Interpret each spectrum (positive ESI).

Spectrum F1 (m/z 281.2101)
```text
95.0851 , 279 [C7H11+ loss of C10H18O3]
113.0594 , 1000 [C6H9O2+ loss of C11H20O]
151.1479 , 165 [C11H19+ loss of C6H10O3]
175.1480 , 142 [C13H19+ loss of C4H10O3]
177.1272 , 323 [C12H17O+ loss of C5H12O2]
193.1584 , 614 [C13H21O+ loss of C4H8O2]
195.1377 , 328 [C12H19O2+ loss of C5H10O]
207.1377 , 420 [C13H19O2+ loss of C4H10O]
263.1999 , 311 [C17H27O2+ loss of H2O]
281.2095 , 703 [C17H29O3+ (precursor)]
```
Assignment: Ion formula C17H29O3+; adduct and structure open. Retention time: 5.0 min.

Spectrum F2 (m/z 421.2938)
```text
301.2159 , 105 [C20H29O2+ loss of C5H12O3]
319.2263 , 55 [C20H31O3+ loss of C5H10O2]
367.2624 , 54 [C25H35O2+ loss of 3 H2O]
385.2735 , 209 [C25H37O3+ loss of 2 H2O]
403.2837 , 1000 [C25H39O4+ loss of H2O]
```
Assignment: Ion formula C25H41O5+; adduct and structure open. Retention time: 3.9 min.

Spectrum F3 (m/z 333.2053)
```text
189.1270 , 125 [C13H17O+ loss of C7H12O3]
209.0804 , 1000 [C11H13O4+ loss of C9H16]
231.1375 , 130 [C15H19O2+ loss of C5H10O2]
249.1116 , 131 [C14H17O4+ loss of C6H12]
259.1323 , 256 [C16H19O3+ loss of C4H10O]
263.1272 , 155 [C15H19O4+ loss of C5H10]
265.1430 , 408 [C15H21O4+ loss of C5H8]
277.1428 , 450 [C16H21O4+ loss of C4H8]
315.1948 , 465 [C20H27O3+ loss of H2O]
333.2050 , 858 [C20H29O4+ (precursor)]
```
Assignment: Ion formula C20H29O4+; adduct and structure open. Retention time: 3.1 min.

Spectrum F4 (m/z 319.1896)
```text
189.1272 , 192 [C13H17O+ loss of C6H10O3]
195.0650 , 895 [C10H11O4+ loss of C9H16]
233.1170 , 216 [C14H17O3+ loss of C5H10O]
235.0963 , 196 [C13H15O4+ loss of C6H12]
245.1169 , 332 [C15H17O3+ loss of C4H10O]
249.1118 , 196 [C14H17O4+ loss of C5H10]
251.1276 , 440 [C14H19O4+ loss of C5H8]
263.1274 , 507 [C15H19O4+ loss of C4H8]
301.1793 , 588 [C19H25O3+ loss of H2O]
319.1897 , 1000 [C19H27O4+ (precursor)]
```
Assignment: Ion formula C19H27O4+; adduct and structure open. Retention time: 2.9 min.

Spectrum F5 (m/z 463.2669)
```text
113.0593 , 403 [C6H9O2+]
247.1321 , 313 [C15H19O3+]
265.1430 , 311 [C15H21O4+ loss of C11H18O3]
307.1527 , 387 [C17H23O5+ loss of C9H16O2]
315.1946 , 568 [C20H27O3+ loss of C6H12O4]
343.1901 , 303 [C21H27O4+ loss of C5H12O3]
359.1840 , 385 [C21H27O5+ loss of C5H12O2]
427.2469 , 432 [C26H35O5+ loss of 2 H2O]
445.2576 , 616 [C26H37O6+ loss of H2O]
463.2690 , 1000 [C26H39O7+ (precursor)]
```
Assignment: Ion formula C26H39O7+; adduct and structure open. Retention time: 4.9 min.

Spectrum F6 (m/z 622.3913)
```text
110.0709 , 478 [C5H8N3+]
225.0980 , 425 [C9H13N4O3+]
324.1660 , 255 [C14H22N5O4+]
407.2027 , 365 [C18H27N6O5+]
425.2136 , 262 [C18H29N6O6+ loss of C12H23NO]
495.3279 , 234 [C24H43N6O5+ loss of C6H9NO2]
523.3231 , 282 [C25H43N6O6+ loss of C5H9NO]
594.3968 , 299 [C29H52N7O6+ loss of CO]
604.3808 , 316 [C30H50N7O6+ loss of H2O]
622.3915 , 1000 [C30H52N7O7+ (precursor)]
```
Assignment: Likely formula C30H51N7O7 ([M+H]+, ion C30H52N7O7+). Likely class: Carboxylic acids and derivatives. Retention time: 4.7 min.

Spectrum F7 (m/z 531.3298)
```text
147.0801 , 571 [C10H11O+]
247.0959 , 697 [C14H15O4+]
287.1273 , 1000 [C17H19O4+]
305.1378 , 519 [C17H21O5+]
339.1940 , 357 [C22H27O3+ loss of C9H20O4]
395.2577 , 564 [C26H35O3+ loss of C5H12O4]
461.3032 , 354
479.3142 , 753
497.3253 , 418
531.3347 , 355 [C31H47O7+ (precursor)]
```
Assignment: Best ion formula, uncertain: C31H47O7+. Retention time: 5.1 min.

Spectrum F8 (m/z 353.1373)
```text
147.0802 , 121 [C10H11O+]
233.0806 , 71 [C13H13O4+ loss of C8H8O]
297.0753 , 796 [C17H13O5+ loss of C4H8]
353.1378 , 1000 [C21H21O5+ (precursor)]
```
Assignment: Ion formula C21H21O5+; adduct and structure open. Retention time: 4.0 min.

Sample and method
Source given for the study: soil microbial community
MS platform: LTQ Orbitrap Velos Pro
Study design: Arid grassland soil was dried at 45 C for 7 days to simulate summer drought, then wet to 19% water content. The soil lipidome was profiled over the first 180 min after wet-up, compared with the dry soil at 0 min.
Time: 90 min after wet-up
Material: arid grassland soil
Treatment: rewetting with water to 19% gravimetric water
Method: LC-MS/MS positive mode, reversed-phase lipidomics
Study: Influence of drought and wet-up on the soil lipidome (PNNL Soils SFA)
